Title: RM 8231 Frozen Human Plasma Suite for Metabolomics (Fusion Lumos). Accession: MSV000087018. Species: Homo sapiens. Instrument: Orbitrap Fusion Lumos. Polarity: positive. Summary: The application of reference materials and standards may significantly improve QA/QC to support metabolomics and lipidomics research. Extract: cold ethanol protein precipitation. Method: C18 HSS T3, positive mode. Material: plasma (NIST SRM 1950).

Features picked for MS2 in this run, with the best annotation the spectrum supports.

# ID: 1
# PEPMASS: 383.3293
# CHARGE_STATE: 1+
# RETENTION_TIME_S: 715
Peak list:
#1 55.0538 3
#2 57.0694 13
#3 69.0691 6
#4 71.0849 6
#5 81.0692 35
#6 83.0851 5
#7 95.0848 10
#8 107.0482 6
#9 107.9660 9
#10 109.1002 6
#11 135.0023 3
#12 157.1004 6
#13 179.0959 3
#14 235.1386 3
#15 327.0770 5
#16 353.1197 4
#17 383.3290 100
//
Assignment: The ion is C27H43O+.
Assigned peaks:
55.0538 C4H7+
57.0694 C4H9+
69.0691 C5H9+
71.0849 C5H11+
81.0692 C6H9+
83.0851 C6H11+
95.0848 C7H11+
107.0482 C7H7O+
109.1002 C8H13+
157.1004 C12H13+
383.3290 C27H43O+ (precursor)

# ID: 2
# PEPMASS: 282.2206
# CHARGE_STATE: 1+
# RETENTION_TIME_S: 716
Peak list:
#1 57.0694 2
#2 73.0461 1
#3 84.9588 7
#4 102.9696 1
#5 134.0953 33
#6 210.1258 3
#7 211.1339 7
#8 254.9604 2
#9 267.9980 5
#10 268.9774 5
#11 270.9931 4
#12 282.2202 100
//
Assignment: The ion is C20H28N+.
Assigned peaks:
57.0694 C4H9+
134.0953 C9H12N+ (C11H16 lost)
210.1258 C15H16N+ (C5H12 lost)
211.1339 C15H17N+•
282.2202 C20H28N+ (precursor)
Candidates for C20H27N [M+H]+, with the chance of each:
N-phenyl-4-(2,4,4-trimethylpentan-2-yl)aniline, CC(C)(C)CC(C)(C)c1ccc(Nc2ccccc2)cc1: 0.15
DBDPA, CC(C)(C)c1ccc(Nc2ccc(C(C)(C)C)cc2)cc1: 0.04
something else: 0.81

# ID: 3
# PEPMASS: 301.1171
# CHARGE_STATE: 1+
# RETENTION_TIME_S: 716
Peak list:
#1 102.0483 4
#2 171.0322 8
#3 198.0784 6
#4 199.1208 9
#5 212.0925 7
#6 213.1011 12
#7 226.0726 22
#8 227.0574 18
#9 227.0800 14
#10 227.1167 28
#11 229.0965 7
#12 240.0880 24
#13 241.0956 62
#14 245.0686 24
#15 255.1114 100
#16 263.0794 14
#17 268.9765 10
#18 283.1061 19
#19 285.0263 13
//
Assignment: C16H17N2O4+; most likely C16H16N2O4 as [M+H]+. No structure assigned.
Assigned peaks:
199.1208 C13H15N2+ (C3H2O4 lost)
213.1011 C13H13N2O+ (C3H4O3 lost)
226.0726 C13H10N2O2+•
227.0800 C13H11N2O2+ (C3H6O2 lost)
227.1167 C14H15N2O+ (C2H2O3 lost)
240.0880 C14H12N2O2+•
241.0956 C14H13N2O2+ (C2H4O2 lost)
255.1114 C15H15N2O2+ (CH2O2 lost)
283.1061 C16H15N2O3+ (H2O lost)
Candidates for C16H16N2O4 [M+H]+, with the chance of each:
C=CC1=C(C)C(=CC2=C(C)C(=CCC(=O)O)C(=O)N2)NC1=O (in silico): 0.05
C=CC1=C(C)C(=O)NC1=CC1=C(C)C(=CCC(=O)O)C(=O)N1 (in silico): 0.05
something else: 0.90

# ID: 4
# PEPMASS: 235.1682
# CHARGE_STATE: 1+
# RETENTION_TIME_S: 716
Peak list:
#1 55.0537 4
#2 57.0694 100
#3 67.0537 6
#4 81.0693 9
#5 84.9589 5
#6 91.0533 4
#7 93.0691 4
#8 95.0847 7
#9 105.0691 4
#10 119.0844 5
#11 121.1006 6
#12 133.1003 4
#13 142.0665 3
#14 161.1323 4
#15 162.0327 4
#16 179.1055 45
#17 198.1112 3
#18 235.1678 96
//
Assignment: The ion is C15H23O2+.
Assigned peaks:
55.0537 C4H7+ (C11H16O2 lost)
57.0694 C4H9+ (C11H14O2 lost)
67.0537 C5H7+ (C10H16O2 lost)
81.0693 C6H9+ (C9H14O2 lost)
91.0533 C7H7+ (C8H16O2 lost)
93.0691 C7H9+ (C8H14O2 lost)
95.0847 C7H11+ (C8H12O2 lost)
105.0691 C8H9+ (C7H14O2 lost)
119.0844 C9H11+ (C6H12O2 lost)
121.1006 C9H13+ (C6H10O2 lost)
133.1003 C10H13+ (C5H10O2 lost)
179.1055 C11H15O2+ (C4H8 lost)
235.1678 C15H23O2+ (precursor)

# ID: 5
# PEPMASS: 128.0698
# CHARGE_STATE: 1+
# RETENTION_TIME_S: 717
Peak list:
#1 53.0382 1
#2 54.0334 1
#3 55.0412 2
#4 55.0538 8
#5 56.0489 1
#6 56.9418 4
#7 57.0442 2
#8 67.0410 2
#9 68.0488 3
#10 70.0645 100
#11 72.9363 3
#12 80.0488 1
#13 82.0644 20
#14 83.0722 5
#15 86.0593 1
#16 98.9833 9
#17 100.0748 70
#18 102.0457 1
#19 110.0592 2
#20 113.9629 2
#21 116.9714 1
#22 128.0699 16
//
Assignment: The ion is C6H10NO2+.
Assigned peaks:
55.0538 C4H7+ (C2H3NO2 lost)
70.0645 C4H8N+ (C2H2O2 lost)
82.0644 C5H8N+ (CH2O2 lost)
100.0748 C5H10NO+ (CO lost)
128.0699 C6H10NO2+ (precursor)
Candidates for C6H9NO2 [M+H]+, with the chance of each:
5,6,7,7a-tetrahydro-3H-pyrrolo[1,2-c][1,3]oxazol-1-one, O=C1OCN2CCCC12: 0.21
something else: 0.79

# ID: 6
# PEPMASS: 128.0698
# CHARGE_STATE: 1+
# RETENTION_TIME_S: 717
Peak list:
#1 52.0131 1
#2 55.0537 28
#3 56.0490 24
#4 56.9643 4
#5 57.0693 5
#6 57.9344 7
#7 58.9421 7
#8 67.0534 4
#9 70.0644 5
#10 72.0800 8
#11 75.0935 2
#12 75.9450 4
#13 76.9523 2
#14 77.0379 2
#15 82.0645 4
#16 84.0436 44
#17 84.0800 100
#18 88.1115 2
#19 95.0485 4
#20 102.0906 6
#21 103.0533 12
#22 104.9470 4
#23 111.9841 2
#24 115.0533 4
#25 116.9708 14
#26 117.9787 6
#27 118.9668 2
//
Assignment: The ion is C6H10NO2+.
Assigned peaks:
55.0537 C4H7+ (C2H3NO2 lost)
56.0490 C3H6N+ (C3H4O2 lost)
57.0693 C4H9+ (C2HNO2 lost)
67.0534 C5H7+ (CH3NO2 lost)
70.0644 C4H8N+ (C2H2O2 lost)
72.0800 C4H10N+ (C2O2 lost)
84.0436 C4H6NO+ (C2H4O lost)
84.0800 C5H10N+ (CO2 lost)

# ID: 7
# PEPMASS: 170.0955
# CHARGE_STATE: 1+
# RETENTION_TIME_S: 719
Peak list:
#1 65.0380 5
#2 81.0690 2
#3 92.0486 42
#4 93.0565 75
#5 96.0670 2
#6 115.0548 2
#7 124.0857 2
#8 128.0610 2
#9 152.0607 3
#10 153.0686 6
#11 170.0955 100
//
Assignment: The ion is C12H12N+. Likely class: Benzene and substituted derivatives.
Assigned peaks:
65.0380 C5H5+ (C7H7N lost)
92.0486 C6H6N+ (C6H6 lost)
93.0565 C6H7N+•
153.0686 C12H9+ (NH3 lost)
170.0955 C12H12N+ (precursor)

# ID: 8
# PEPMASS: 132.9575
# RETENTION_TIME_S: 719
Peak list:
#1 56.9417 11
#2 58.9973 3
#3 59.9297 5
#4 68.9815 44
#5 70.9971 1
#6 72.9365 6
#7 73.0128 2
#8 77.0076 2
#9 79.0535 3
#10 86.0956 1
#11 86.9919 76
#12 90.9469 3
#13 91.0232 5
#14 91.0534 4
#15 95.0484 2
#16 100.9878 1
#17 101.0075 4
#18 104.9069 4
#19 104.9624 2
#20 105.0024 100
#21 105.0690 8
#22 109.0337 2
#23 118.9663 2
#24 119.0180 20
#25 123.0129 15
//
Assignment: No confident match or formula.

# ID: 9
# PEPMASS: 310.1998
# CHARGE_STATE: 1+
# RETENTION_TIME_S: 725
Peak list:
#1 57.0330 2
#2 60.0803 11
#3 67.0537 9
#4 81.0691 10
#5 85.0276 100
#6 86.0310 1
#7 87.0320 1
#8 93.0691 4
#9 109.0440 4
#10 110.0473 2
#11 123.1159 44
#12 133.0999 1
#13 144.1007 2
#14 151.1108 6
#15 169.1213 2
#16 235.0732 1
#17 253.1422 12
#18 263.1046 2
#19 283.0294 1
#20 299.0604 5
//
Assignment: The ion is C17H28NO4+.
Assigned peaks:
60.0803 C3H10N+
67.0537 C5H7+
81.0691 C6H9+
85.0276 C4H5O2+
123.1159 C9H15+ (C8H13NO4 lost)
151.1108 C10H15O+ (C7H13NO3 lost)
253.1422 C14H21O4+ (C3H7N lost)

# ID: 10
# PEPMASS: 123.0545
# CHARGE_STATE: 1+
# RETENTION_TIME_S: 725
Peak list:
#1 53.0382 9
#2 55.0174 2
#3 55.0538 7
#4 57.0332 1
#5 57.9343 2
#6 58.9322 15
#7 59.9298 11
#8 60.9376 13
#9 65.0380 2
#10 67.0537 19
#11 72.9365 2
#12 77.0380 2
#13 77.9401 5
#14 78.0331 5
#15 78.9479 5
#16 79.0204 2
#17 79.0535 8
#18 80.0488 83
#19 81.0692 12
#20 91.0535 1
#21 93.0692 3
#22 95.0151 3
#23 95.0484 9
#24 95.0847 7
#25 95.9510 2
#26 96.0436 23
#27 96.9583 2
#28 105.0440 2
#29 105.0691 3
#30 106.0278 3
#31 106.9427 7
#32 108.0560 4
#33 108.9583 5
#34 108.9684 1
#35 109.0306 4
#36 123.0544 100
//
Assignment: Best structure, with high confidence: Nicotinamide, NC(=O)c1cccnc1 (C6H6N2O, [M+H]+).
Assigned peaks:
53.0382 C4H5+ (C2H2N2O lost)
55.0538 C4H7+ (C2N2O lost)
67.0537 C5H7+ (CN2O lost)
78.0331 C5H4N+ (CH3NO lost)
80.0488 C5H6N+ (HNCO lost)
96.0436 C5H6NO+ (HCN lost)
123.0544 C6H7N2O+ (precursor)
Candidates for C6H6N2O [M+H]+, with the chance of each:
Nicotinamide, NC(=O)c1cccnc1: 0.95
something else: 0.05

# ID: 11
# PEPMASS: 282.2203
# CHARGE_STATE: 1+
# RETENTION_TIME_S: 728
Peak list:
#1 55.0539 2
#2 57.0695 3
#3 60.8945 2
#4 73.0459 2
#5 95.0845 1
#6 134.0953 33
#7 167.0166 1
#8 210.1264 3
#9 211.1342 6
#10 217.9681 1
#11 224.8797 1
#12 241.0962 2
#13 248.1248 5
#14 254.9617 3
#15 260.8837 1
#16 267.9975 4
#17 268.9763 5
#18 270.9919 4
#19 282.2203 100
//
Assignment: The ion is C20H28N+.
Assigned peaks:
55.0539 C4H7+
57.0695 C4H9+
95.0845 C7H11+ (C13H17N lost)
134.0953 C9H12N+ (C11H16 lost)
210.1264 C15H16N+ (C5H12 lost)
211.1342 C15H17N+•
282.2203 C20H28N+ (precursor)
Candidates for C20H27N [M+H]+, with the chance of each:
N-phenyl-4-(2,4,4-trimethylpentan-2-yl)aniline, CC(C)(C)CC(C)(C)c1ccc(Nc2ccccc2)cc1: 0.14
DBDPA, CC(C)(C)c1ccc(Nc2ccc(C(C)(C)C)cc2)cc1: 0.04
something else: 0.82

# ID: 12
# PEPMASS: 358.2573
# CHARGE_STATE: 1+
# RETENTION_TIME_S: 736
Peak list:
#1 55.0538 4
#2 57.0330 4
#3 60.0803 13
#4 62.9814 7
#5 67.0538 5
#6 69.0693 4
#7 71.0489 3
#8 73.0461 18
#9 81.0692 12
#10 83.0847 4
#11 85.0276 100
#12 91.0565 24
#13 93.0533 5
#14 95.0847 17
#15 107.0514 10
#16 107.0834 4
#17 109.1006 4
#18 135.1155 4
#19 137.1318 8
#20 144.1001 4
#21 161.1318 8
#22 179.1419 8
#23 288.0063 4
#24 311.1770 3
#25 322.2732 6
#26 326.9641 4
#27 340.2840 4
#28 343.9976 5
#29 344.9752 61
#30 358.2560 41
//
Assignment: CAR 12:1;O, C19H35NO5, [M+H]+; acylcarnitine by its class-specific fragments. Only the carbons, unsaturation and extra oxygens of the chain are known.
Assigned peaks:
55.0538 C4H7+
60.0803 C3H10N+
67.0538 C5H7+
69.0693 C5H9+
81.0692 C6H9+
85.0276 C4H5O2+
93.0533 C3H9O3+
95.0847 C7H11+
109.1006 C8H13+
137.1318 C10H17+
161.1318 C12H17+ (C7H19NO5 lost)
179.1419 C12H19O+ (C7H17NO4 lost)
358.2560 C19H36NO5+ (precursor)

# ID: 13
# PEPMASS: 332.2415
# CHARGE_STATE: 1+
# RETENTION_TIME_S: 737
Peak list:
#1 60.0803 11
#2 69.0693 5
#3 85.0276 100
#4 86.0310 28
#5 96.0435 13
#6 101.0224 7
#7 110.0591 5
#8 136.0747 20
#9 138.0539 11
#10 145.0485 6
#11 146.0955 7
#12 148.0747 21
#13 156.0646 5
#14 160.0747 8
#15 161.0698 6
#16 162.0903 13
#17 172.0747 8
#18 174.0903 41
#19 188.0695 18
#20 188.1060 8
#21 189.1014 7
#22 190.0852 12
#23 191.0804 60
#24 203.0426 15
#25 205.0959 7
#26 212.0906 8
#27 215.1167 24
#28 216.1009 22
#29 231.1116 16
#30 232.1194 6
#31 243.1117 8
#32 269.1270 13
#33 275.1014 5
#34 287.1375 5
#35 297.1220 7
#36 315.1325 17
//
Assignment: Fragments are those of a acylcarnitine. Mass fits CAR 10:0;O, C17H33NO5, as [M+H]+.
Assigned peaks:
60.0803 C3H10N+
69.0693 C5H9+
85.0276 C4H5O2+
96.0435 C5H6NO+
101.0224 C4H5O3+
110.0591 C6H8NO+
136.0747 C8H10NO+ (C9H24O4 lost)
138.0539 C7H8NO2+ (C10H26O3 lost)
145.0485 C6H9O4+ (C11H25NO lost)
146.0955 C10H12N+ (C7H22O5 lost)
148.0747 C9H10NO+ (C8H24O4 lost)
156.0646 C7H10NO3+ (C10H24O2 lost)
160.0747 C10H10NO+ (C7H24O4 lost)
162.0903 C10H12NO+ (C7H22O4 lost)
174.0903 C11H12NO+ (C6H22O4 lost)

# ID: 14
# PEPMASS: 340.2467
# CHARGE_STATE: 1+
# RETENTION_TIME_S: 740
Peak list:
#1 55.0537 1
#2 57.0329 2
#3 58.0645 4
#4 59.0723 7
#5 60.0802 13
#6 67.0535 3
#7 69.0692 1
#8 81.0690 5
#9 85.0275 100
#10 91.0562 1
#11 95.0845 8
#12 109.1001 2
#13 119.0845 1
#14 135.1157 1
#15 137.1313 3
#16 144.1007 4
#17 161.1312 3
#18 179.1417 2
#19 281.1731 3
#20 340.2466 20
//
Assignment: Level 3: CAR 12:2 | C19H33NO4 | [M+H]+.
Assigned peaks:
60.0802 C3H10N+
81.0690 C6H9+
85.0275 C4H5O2+
95.0845 C7H11+
340.2466 C19H34NO4+ (precursor)

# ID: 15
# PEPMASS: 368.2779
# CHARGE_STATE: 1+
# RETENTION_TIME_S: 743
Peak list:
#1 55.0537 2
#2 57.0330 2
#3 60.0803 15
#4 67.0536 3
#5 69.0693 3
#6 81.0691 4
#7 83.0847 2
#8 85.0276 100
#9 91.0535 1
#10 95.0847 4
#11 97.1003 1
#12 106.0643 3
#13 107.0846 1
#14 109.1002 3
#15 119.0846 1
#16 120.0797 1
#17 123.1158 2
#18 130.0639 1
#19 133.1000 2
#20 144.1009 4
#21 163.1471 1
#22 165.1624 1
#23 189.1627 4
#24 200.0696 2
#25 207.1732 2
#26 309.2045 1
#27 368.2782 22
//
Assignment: CAR 14:2, C21H37NO4, [M+H]+; acylcarnitine by its class-specific fragments.
Assigned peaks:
60.0803 C3H10N+
81.0691 C6H9+
85.0276 C4H5O2+
95.0847 C7H11+
368.2782 C21H38NO4+ (precursor)

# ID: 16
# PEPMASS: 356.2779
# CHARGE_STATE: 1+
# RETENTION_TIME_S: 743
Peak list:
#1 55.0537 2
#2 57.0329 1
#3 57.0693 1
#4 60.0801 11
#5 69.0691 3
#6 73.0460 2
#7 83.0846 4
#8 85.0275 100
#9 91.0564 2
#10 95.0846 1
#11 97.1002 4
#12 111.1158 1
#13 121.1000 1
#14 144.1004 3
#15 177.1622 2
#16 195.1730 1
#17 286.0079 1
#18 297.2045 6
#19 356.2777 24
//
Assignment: Fragments are those of a acylcarnitine. Mass fits CAR 13:1, C20H37NO4, as [M+H]+.
Assigned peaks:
60.0801 C3H10N+
85.0275 C4H5O2+
97.1002 C7H13+
297.2045 C17H29O4+ (C3H9N lost)
356.2777 C20H38NO4+ (precursor)

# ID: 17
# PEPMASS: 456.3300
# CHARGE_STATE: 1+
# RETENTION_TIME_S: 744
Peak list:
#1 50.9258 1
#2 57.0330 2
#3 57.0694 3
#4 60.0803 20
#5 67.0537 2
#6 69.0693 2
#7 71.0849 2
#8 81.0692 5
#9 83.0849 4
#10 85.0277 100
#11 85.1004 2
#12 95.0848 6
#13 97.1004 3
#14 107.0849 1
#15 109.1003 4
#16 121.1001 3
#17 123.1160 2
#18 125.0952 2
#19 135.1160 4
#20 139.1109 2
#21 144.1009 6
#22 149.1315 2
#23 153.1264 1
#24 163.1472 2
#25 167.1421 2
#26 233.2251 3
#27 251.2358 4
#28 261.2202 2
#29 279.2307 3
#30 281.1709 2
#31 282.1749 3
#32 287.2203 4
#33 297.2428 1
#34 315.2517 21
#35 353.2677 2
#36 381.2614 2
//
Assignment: Level 3: CAR 18:2;O2 | C25H45NO6 | [M+H]+.
Assigned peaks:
60.0803 C3H10N+
81.0692 C6H9+
85.0277 C4H5O2+
95.0848 C7H11+
144.1009 C7H14NO2+
251.2358 C17H31O+
315.2517 C18H35O4+ (C7H11NO2 lost)

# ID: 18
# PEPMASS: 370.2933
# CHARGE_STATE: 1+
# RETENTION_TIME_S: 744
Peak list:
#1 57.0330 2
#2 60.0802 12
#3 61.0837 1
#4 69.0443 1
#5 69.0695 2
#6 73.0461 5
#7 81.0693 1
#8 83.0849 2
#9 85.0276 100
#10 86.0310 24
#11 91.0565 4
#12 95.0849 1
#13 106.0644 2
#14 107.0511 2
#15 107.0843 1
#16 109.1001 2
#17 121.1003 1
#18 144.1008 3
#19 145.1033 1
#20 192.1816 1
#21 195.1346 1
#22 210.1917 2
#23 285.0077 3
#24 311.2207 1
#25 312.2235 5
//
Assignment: Fragments are those of a acylcarnitine. Mass fits CAR 14:1, C21H39NO4, as [M+H]+.
Assigned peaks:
60.0802 C3H10N+
85.0276 C4H5O2+
